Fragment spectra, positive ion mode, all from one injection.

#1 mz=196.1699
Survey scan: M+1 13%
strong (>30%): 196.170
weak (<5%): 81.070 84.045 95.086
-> Fragment formulas: 95.086 C7H11+, 84.045 C4H6NO+, 81.070 C6H9+. Composition C12H22NO+; not identified further. Confidence 1.00. It comes off at 643 s. Collision energy 30.

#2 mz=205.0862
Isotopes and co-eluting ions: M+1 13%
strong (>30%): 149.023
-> Composition C12H13O3+; not identified further. Confidence 0.98. It comes off at 644 s. Collision energy 30.

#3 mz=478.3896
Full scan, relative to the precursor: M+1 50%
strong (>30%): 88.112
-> Composition C29H52NO4+; not identified further. Class: Steroids and steroid derivatives. Confidence 0.95. It comes off at 644 s. Collision energy 30.

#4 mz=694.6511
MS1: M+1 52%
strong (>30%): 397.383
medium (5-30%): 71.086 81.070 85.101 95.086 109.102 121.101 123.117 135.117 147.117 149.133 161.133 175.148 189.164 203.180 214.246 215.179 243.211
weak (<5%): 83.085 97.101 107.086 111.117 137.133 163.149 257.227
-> Assigned ions: 397.383 C29H49+, 161.133 C12H17+, 147.117 C11H15+, 135.117 C10H15+. Likely formula C47H80O2 ([M+NH4]+, ion C47H84NO2+). Confidence 0.98. It comes off at 645 s. Collision energy 30.
Candidates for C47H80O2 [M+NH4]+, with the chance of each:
  CCCCCCCCC=CCC=CCCCCC(=O)OC1CCC2(C)C(=CCC3C2CCC2(C)C(C(C)CCC(CC)C(C)C)CCC32)C1 (in silico), p=0.09
  CCCCCCCCCC=CC=CCCCCCC(=O)OC1CCC2(C)C(=CCC3C2CCC2(C)C(C(C)CCC(C)C(C)C)CCC32)C1, p=0.04
  other, p=0.87

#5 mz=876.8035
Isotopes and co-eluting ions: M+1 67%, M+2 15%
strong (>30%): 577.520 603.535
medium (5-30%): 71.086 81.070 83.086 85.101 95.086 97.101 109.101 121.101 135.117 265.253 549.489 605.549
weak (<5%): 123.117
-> Level 3: TG 52:2 | C55H102O6 | [M+NH4]+. Sum composition; the individual chains are not resolved. It comes off at 646 s. Collision energy 30.

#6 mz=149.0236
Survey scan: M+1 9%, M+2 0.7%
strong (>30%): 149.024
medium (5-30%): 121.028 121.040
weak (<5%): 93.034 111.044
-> Fragment formulas: 121.028 C7H5O2+, 93.034 C6H5O+. Composition C8H5O3+; not identified further. Confidence 1.00. It comes off at 646 s. Collision energy 30.

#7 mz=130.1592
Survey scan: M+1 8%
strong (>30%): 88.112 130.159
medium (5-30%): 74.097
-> Peaks explained: 88.112 C5H14N+, 74.097 C4H12N+. Composition C8H20N+; not identified further. Confidence 1.00. It comes off at 646 s. Collision energy 30.

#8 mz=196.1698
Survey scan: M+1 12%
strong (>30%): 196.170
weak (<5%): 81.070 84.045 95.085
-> Assigned ions: 95.085 C7H11+, 84.045 C4H6NO+, 81.070 C6H9+. Composition C12H22NO+; not identified further. Confidence 1.00. It comes off at 646 s. Collision energy 30.

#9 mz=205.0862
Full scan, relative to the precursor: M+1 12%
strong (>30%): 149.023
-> Composition C12H13O3+; not identified further. Confidence 0.97. It comes off at 646 s. Collision energy 30.

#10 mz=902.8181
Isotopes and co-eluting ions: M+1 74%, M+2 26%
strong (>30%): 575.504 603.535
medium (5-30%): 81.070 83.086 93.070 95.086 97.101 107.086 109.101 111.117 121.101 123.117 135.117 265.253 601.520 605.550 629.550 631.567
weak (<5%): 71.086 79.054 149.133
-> Fragment formulas: 629.550 C41H73O4+, 605.550 C39H73O4+, 603.535 C39H71O4+, 575.504 C37H67O4+, 95.086 C7H11+, 81.070 C6H9+. [M+NH4]+ of TG 54:3, C57H104O6 (rule-based lipid annotation). Sum composition; the individual chains are not resolved. It comes off at 647 s. Collision energy 30.

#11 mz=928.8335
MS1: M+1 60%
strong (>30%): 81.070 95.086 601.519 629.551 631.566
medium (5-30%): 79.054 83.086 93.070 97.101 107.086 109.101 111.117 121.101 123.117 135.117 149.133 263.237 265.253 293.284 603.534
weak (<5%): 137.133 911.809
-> Main product ions: 631.566 C41H75O4+, 629.551 C41H73O4+, 601.519 C39H69O4+, 81.070 C6H9+. Lipid: TG 56:4 (C59H106O6, [M+NH4]+). Sum composition; the individual chains are not resolved. It comes off at 647 s. Collision energy 30.

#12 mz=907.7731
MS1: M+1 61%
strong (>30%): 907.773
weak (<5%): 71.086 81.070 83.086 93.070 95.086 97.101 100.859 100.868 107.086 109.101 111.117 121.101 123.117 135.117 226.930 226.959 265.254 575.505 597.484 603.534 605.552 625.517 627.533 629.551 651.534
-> Main product ions: 651.534 C41H72NaO4+, 625.517 C39H70NaO4+, 597.484 C37H66NaO4+, 95.086 C7H11+, 83.086 C6H11+, 81.070 C6H9+. Likely formula C57H104O6 ([M+Na]+, ion C57H104NaO6+). Class: Glycerolipids. Confidence 0.95. It comes off at 647 s. Collision energy 30.

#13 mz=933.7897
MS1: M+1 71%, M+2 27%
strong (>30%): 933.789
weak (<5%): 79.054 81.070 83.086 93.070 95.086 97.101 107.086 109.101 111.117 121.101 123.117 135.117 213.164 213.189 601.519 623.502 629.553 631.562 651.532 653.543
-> Assigned ions: 623.502 C39H68NaO4+, 81.070 C6H9+. Best ion formula, uncertain: C59H106NaO6+. It comes off at 648 s. Collision energy 30.

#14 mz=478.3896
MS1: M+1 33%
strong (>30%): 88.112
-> Composition C29H52NO4+; not identified further. Class: Steroids and steroid derivatives. Confidence 0.92. It comes off at 648 s. Collision energy 30.

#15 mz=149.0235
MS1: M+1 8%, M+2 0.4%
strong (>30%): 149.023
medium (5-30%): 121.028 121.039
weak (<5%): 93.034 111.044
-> Main product ions: 121.028 C7H5O2+, 93.034 C6H5O+. Composition C8H5O3+; not identified further. Confidence 1.00. It comes off at 648 s. Collision energy 30.

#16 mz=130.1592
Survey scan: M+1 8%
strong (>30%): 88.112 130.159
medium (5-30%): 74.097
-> Fragment formulas: 88.112 C5H14N+, 74.097 C4H12N+. Composition C8H20N+; not identified further. Confidence 1.00. It comes off at 649 s. Collision energy 30.

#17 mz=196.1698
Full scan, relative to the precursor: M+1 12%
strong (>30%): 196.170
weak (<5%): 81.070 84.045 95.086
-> Main product ions: 95.086 C7H11+, 84.045 C4H6NO+. Composition C12H22NO+; not identified further. Confidence 1.00. It comes off at 649 s. Collision energy 30.

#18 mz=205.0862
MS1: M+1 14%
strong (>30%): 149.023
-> Composition C12H13O3+; not identified further. Confidence 0.97. It comes off at 649 s. Collision energy 30.

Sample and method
Sample origin: Arabidopsis thaliana
MS platform: Thermo Q Exactive HF hybrid Orbitrap
Sample: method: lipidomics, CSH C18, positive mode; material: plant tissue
Study: Arabidopsis Nit1 knockout metabolomics
